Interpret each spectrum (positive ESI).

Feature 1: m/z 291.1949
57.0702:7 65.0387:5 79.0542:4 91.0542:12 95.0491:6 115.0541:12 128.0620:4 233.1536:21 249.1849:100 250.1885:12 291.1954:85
Ion formula C18H27O3+; adduct and structure open. Observed at 12.0 min.
Structure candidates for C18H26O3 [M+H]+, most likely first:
- 1-(3,5-ditert-butyl-4-hydroxyphenyl)butane-1,3-dione, CC(=O)CC(=O)c1cc(C(C)(C)C)c(O)c(C(C)(C)C)c1 0.18
- prop-2-enyl 3,5-ditert-butyl-4-hydroxybenzoate, C=CCOC(=O)c1cc(C(C)(C)C)c(O)c(C(C)(C)C)c1 0.04
- CC(=O)Oc1c(C(C)(C)C)cc(C(C)=O)cc1C(C)(C)C (in silico) 0.03
- not listed 0.75
Annotated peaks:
- 291.1954 precursor
- 249.1849 C16H25O2+ loss of C2H2O
- 233.1536 C15H21O2+ loss of C3H6O
- 115.0541 C9H7+ loss of C9H20O3
- 95.0491 C6H7O+ loss of C12H20O2
- 91.0542 C7H7+
- 79.0542 C6H7+
- 65.0387 C5H5+
- 57.0702 C4H9+

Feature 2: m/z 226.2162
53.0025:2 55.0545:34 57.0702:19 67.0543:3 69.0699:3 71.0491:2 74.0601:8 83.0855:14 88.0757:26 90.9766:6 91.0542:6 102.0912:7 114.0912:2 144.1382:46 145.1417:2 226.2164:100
Likely formula C14H27NO ([M+H]+, ion C14H28NO+). Observed at 12.2 min.
Structure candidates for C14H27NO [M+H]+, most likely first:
- N-cyclohexyloctanamide, CCCCCCCC(=O)NC1CCCCC1 0.48
- not listed 0.52
Annotated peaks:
- 226.2164 precursor
- 144.1382 C8H18NO+ loss of C6H10
- 114.0912 C6H12NO+ loss of C8H16
- 102.0912 C5H12NO+ loss of C9H16
- 91.0542 C7H7+ loss of C7H21NO
- 88.0757 C4H10NO+ loss of C10H18
- 83.0855 C6H11+ loss of C8H17NO
- 74.0601 C3H8NO+ loss of C11H20
- 71.0491 C4H7O+ loss of C10H21N
- 69.0699 C5H9+ loss of C9H19NO
- 67.0543 C5H7+ loss of C9H21NO
- 57.0702 C4H9+ loss of C10H19NO
- 55.0545 C4H7+ loss of C10H21NO
- 53.0025 C3HO+ loss of C11H27N

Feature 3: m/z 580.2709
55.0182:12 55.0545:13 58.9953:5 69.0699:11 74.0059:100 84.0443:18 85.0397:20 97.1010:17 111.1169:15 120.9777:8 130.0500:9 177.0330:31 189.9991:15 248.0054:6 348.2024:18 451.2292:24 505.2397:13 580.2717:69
Likely formula C25H45N3O8S2 ([M+H]+, ion C25H46N3O8S2+). Class: Carboxylic acids and derivatives. Observed at 12.2 min.
Structure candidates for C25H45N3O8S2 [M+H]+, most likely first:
- CCCCCCCCCCCCOC(=O)CCSSCC(NC(=O)CCC(N)C(=O)O)C(=O)NCC(=O)O (in silico) 0.19
- not listed 0.81
Annotated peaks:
- 580.2717 precursor
- 505.2397 C23H41N2O6S2+ loss of C2H5NO2
- 451.2292 C20H39N2O5S2+ loss of C5H7NO3
- 248.0054 C8H10NO4S2+
- 130.0500 C5H8NO3+
- 111.1169 C8H15+
- 97.1010 C7H13+
- 85.0397 C3H5N2O+
- 84.0443 C4H6NO+
- 74.0059 C2H4NS+
- 69.0699 C5H9+
- 58.9953 C2H3S+
- 55.0545 C4H7+
- 55.0182 C3H3O+

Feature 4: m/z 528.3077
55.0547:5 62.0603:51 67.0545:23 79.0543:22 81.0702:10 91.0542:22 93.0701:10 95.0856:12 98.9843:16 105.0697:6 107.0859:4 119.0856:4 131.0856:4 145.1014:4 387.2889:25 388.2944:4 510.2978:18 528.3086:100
Ion formula C27H47NO7P+; adduct and structure open. Class: Glycerophospholipids. Observed at 12.3 min.
Annotated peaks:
- 528.3086 precursor
- 510.2978 C27H45NO6P+ loss of H2O
- 387.2889 C25H39O3+ loss of C2H8NO4P
- 145.1014 C11H13+
- 131.0856 C10H11+
- 119.0856 C9H11+
- 107.0859 C8H11+
- 105.0697 C8H9+
- 98.9843 H4O4P+
- 95.0856 C7H11+
- 93.0701 C7H9+
- 91.0542 C7H7+
- 81.0702 C6H9+
- 79.0543 C6H7+
- 67.0545 C5H7+
- 62.0603 C2H8NO+
- 55.0547 C4H7+

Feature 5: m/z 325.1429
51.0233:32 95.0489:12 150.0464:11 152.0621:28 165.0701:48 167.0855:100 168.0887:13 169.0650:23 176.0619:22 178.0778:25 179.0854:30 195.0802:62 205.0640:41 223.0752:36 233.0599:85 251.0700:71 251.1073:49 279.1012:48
Ion formula probably C20H21O4+. Observed at 12.4 min.
Annotated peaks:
- 279.1012 C18H15O3+ loss of C2H6O
- 251.1073 C17H15O2+ loss of C3H6O2
- 251.0700 C16H11O3+ loss of C4H10O
- 223.0752 C15H11O2+ loss of C5H10O2
- 205.0640 C15H9O+ loss of C5H12O3
- 195.0802 C14H11O+ loss of C6H10O3
- 179.0854 C14H11+ loss of C6H10O4
- 178.0778 C14H10+•
- 176.0619 C14H8+•
- 169.0650 C12H9O+ loss of C8H12O3
- 167.0855 C13H11+ loss of C7H10O4
- 165.0701 C13H9+ loss of C7H12O4
- 152.0621 C12H8+•
- 95.0489 C6H7O+
- 51.0233 C4H3+

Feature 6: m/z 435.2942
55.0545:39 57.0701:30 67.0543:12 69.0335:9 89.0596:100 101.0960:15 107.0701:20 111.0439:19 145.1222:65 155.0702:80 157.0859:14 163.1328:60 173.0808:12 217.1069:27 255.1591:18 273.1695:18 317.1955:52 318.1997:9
Neutral formula C22H42O8 ([M+H]+); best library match Bis[2-(2-butoxyethoxy)ethyl] hexandioate, SMILES CCCCOCCOCCOC(=O)CCCCC(=O)OCCOCCOCCCC. Observed at 12.5 min.
Annotated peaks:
- 317.1955 C16H29O6+ (*CCOC(=O)CCCCC(=O)OCCOCCOCCCC)
- 273.1695 C14H25O5+ (*C(=O)CCCCC(=O)OCCOCCOCCCC)
- 217.1069 C10H17O5+
- 173.0808 C8H13O4+
- 163.1328 C8H19O3+ (*OCCOCCOCCCC)
- 157.0859 C8H13O3+
- 155.0702 C8H11O3+
- 145.1222 C8H17O2+ (*CCOCCOCCCC)
- 111.0439 C6H7O2+
- 107.0701 C4H11O3+
- 101.0960 C6H13O+ (*CCOCCCC)
- 89.0596 C4H9O2+
- 67.0543 C5H7+
- 57.0701 C4H9+ (*CCCC)
- 55.0545 C4H7+

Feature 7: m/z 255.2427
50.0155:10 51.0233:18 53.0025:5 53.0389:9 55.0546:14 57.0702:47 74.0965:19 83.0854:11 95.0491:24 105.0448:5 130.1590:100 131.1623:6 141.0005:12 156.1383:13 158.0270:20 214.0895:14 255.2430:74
Likely formula C15H30N2O ([M+H]+, ion C15H31N2O+). Observed at 12.7 min.
Structure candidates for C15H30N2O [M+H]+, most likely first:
- 1,1-dibutyl-3-cyclohexylurea, CCCCN(CCCC)C(=O)NC1CCCCC1 0.45
- 3-cyclohexyl-1,1-bis(2-methylpropyl)urea, CC(C)CN(CC(C)C)C(=O)NC1CCCCC1 0.07
- 1,1-dibutyl-3-[(E)-3,3-dimethylbut-1-enyl]urea, CCCCN(CCCC)C(=O)NC=CC(C)(C)C 0.04
- not listed 0.44
Annotated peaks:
- 255.2430 precursor
- 156.1383 C9H18NO+ loss of C6H13N
- 130.1590 C8H20N+ loss of C7H11NO
- 95.0491 C6H7O+ loss of C9H24N2
- 83.0854 C6H11+ loss of C9H20N2O
- 74.0965 C4H12N+ loss of C11H19NO
- 57.0702 C4H9+ loss of C11H22N2O
- 55.0546 C4H7+
- 53.0389 C4H5+
- 53.0025 C3HO+
- 51.0233 C4H3+

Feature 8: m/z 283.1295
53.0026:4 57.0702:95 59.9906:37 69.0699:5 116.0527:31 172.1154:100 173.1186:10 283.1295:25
Likely formula C14H22N2S2 ([M+H]+, ion C14H23N2S2+). Observed at 13.2 min.
Structure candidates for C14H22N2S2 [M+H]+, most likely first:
- CCCCN(CCCC)C(=S)Sc1ccccn1 (in silico) 0.14
- CC(C)CN(CC(C)C)C(=S)Sc1ccccn1 (in silico) 0.05
- not listed 0.81
Annotated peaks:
- 283.1295 precursor
- 172.1154 C9H18NS+ loss of C5H5NS
- 116.0527 C5H10NS+ loss of C9H13NS
- 69.0699 C5H9+
- 59.9906 CH2NS+
- 57.0702 C4H9+

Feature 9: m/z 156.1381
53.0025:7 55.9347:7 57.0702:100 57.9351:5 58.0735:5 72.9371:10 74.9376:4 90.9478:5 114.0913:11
Likely formula C9H17NO ([M+H]+, ion C9H18NO+). Observed at 13.3 min.
Annotated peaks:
- 114.0913 C6H12NO+ loss of C3H6
- 57.0702 C4H9+ loss of C5H9NO
- 53.0025 C3HO+ loss of C6H17N

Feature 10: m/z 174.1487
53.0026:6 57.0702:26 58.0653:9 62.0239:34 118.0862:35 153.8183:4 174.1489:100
Likely formula C9H19NO2 ([M+H]+, ion C9H20NO2+). Observed at 13.4 min.
Annotated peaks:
- 174.1489 precursor
- 118.0862 C5H12NO2+ loss of C4H8
- 62.0239 CH4NO2+ loss of C8H16
- 58.0653 C3H8N+ loss of C6H12O2
- 57.0702 C4H9+ loss of C5H11NO2
- 53.0026 C3HO+ loss of C6H19NO

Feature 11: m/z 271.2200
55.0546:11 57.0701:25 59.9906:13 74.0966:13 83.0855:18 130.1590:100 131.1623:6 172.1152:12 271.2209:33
Likely formula C15H30N2S ([M+H]+, ion C15H31N2S+). Class: Thioureas. Observed at 13.5 min.
Structure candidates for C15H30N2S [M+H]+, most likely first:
- 1,1-dibutyl-3-cyclohexylthiourea, CCCCN(CCCC)C(=S)NC1CCCCC1 0.36
- 3-cyclohexyl-1,1-bis(2-methylpropyl)thiourea, CC(C)CN(CC(C)C)C(=S)NC1CCCCC1 0.15
- not listed 0.49
Annotated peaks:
- 271.2209 precursor
- 172.1152 C9H18NS+ loss of C6H13N
- 130.1590 C8H20N+ loss of C7H11NS
- 83.0855 C6H11+ loss of C9H20N2S
- 74.0966 C4H12N+ loss of C11H19NS
- 59.9906 CH2NS+
- 57.0701 C4H9+
- 55.0546 C4H7+

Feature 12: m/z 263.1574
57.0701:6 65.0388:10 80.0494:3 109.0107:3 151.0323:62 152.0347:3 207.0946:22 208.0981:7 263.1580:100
Ion formula probably C15H23N2S+. Class: Benzothiazoles. Observed at 13.5 min.
Annotated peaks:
- 263.1580 precursor
- 207.0946 C11H15N2S+ loss of C4H8
- 151.0323 C7H7N2S+ loss of C8H16
- 109.0107 C6H5S+ loss of C9H18N2
- 80.0494 C5H6N+ loss of C10H17NS
- 65.0388 C5H5+ loss of C10H18N2S
- 57.0701 C4H9+

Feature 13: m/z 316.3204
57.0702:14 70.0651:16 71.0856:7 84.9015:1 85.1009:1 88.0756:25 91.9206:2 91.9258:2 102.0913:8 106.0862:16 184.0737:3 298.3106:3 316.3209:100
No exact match. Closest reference: 2,2'-(Tetradecylimino)diethanol, CCCCCCCCCCCCCCN(CCO)CCO ([M+H]+ 302.3054), shifted by +14.0157 (+CH2). So [M+H]+ of C19H41NO2. Likely change: one more CH2 (methylated form or homolog). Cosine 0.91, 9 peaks. Observed at 13.7 min.
Annotated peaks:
- 316.3209 precursor
- 298.3106 C19H40NO+ loss of H2O
- 106.0862 C4H12NO2+
- 102.0913 C5H12NO+
- 88.0756 C4H10NO+
- 85.1009 C6H13+
- 71.0856 C5H11+
- 70.0651 C4H8N+
- 57.0702 C4H9+

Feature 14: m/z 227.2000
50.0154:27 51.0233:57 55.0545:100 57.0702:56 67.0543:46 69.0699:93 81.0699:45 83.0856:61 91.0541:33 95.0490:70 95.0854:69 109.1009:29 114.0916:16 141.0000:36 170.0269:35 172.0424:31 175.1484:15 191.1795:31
Likely formula C14H26O2 ([M+H]+, ion C14H27O2+). Class: Fatty Acyls. Observed at 13.8 min.
Annotated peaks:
- 191.1795 C14H23+ loss of 2 H2O
- 175.1484 C13H19+ loss of CH8O2
- 109.1009 C8H13+ loss of C6H14O2
- 95.0854 C7H11+ loss of C7H16O2
- 95.0490 C6H7O+ loss of C8H20O
- 91.0541 C7H7+ loss of C7H20O2
- 83.0856 C6H11+ loss of C8H16O2
- 81.0699 C6H9+ loss of C8H18O2
- 69.0699 C5H9+ loss of C9H18O2
- 67.0543 C5H7+ loss of C9H20O2
- 57.0702 C4H9+ loss of C10H18O2
- 55.0545 C4H7+ loss of C10H20O2
- 51.0233 C4H3+ loss of C10H24O2
- 50.0154 C4H2+•

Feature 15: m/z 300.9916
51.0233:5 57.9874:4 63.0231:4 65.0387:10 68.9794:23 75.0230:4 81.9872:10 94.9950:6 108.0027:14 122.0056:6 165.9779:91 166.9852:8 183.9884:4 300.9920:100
Likely formula C14H8N2S3 ([M+H]+, ion C14H9N2S3+). Class: Benzothiazoles. Observed at 13.9 min.
Structure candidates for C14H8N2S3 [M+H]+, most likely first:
- 2-(1,3-benzothiazol-2-ylsulfanyl)-1,3-benzothiazole, c1ccc2sc(Sc3nc4ccccc4s3)nc2c1 0.31
- 2-(4-isothiocyanatophenyl)sulfanyl-1,3-benzothiazole, S=C=Nc1ccc(Sc2nc3ccccc3s2)cc1 0.06
- 1-isothiocyanato-4-(4-isothiocyanatophenyl)sulfanylbenzene, S=C=Nc1ccc(Sc2ccc(N=C=S)cc2)cc1 0.03
- not listed 0.60
Annotated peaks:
- 300.9920 precursor
- 165.9779 C7H4NS2+ loss of C7H5NS
- 122.0056 C6H4NS+ loss of C8H5NS2
- 108.0027 C6H4S+•
- 94.9950 C5H3S+
- 81.9872 C4H2S+•
- 68.9794 C3HS+
- 63.0231 C5H3+
- 51.0233 C4H3+

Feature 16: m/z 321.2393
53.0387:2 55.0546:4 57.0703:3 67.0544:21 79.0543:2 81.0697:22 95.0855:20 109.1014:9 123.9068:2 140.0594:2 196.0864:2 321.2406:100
Ion formula C18H34NaO3+; adduct and structure open. This ion alone may not settle the call. Observed at 13.9 min.
Annotated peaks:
- 321.2406 precursor
- 109.1014 C8H13+
- 95.0855 C7H11+
- 81.0697 C6H9+
- 79.0543 C6H7+
- 67.0544 C5H7+
- 57.0703 C4H9+
- 55.0546 C4H7+
- 53.0387 C4H5+

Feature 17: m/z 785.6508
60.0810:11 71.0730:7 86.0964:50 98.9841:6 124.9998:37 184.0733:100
SM 40:2;O2, C45H89N2O6P, [M+H]+; sphingomyelin by its class-specific fragments. Observed at 14.2 min.
Annotated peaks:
- 184.0733 C5H15NO4P+
- 124.9998 C2H6O4P+
- 98.9841 H4O4P+
- 86.0964 C5H12N+
- 60.0810 C3H10N+

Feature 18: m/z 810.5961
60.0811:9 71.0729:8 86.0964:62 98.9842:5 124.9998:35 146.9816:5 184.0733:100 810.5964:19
Likely formula C46H84NO8P ([M+H]+, ion C46H85NO8P+). Class: Glycerophospholipids. Observed at 14.2 min.
Annotated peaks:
- 810.5964 precursor
- 184.0733 C5H15NO4P+
- 124.9998 C2H6O4P+
- 98.9842 H4O4P+
- 86.0964 C5H12N+
- 60.0811 C3H10N+

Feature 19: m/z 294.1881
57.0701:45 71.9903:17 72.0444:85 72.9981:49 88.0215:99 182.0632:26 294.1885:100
Likely formula C17H27NOS ([M+H]+, ion C17H28NOS+). Class: Benzene and substituted derivatives. Observed at 14.5 min.
Structure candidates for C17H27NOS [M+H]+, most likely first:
- CN(C)C(=S)Oc1ccc(C(C)(C)CC(C)(C)C)cc1 (in silico) 0.05
- CN(C)C(=S)Oc1ccc(C(C)(C)C)cc1C(C)(C)C (in silico) 0.04
- O-(3,5-ditert-butylphenyl) N,N-dimethylcarbamothioate, CN(C)C(=S)Oc1cc(C(C)(C)C)cc(C(C)(C)C)c1 0.03
- not listed 0.88
Annotated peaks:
- 294.1885 precursor
- 182.0632 C9H12NOS+ loss of C8H16
- 88.0215 C3H6NS+
- 72.0444 C3H6NO+
- 71.9903 C2H2NS+
- 57.0701 C4H9+

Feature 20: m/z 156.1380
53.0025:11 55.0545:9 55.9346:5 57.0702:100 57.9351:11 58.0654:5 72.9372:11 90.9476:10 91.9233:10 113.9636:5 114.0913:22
Likely formula C9H17NO ([M+H]+, ion C9H18NO+). Observed at 14.5 min.
Annotated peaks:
- 114.0913 C6H12NO+ loss of C3H6
- 58.0654 C3H8N+ loss of C6H10O
- 57.0702 C4H9+ loss of C5H9NO
- 55.0545 C4H7+ loss of C5H11NO
- 53.0025 C3HO+ loss of C6H17N

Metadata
Organism: Homo sapiens
Acquired on: Q Exactive
Study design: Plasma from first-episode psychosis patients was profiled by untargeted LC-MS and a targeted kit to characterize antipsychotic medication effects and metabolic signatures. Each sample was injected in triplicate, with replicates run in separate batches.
Clinical group: first episode psychosis
Material: plasma
Dataset: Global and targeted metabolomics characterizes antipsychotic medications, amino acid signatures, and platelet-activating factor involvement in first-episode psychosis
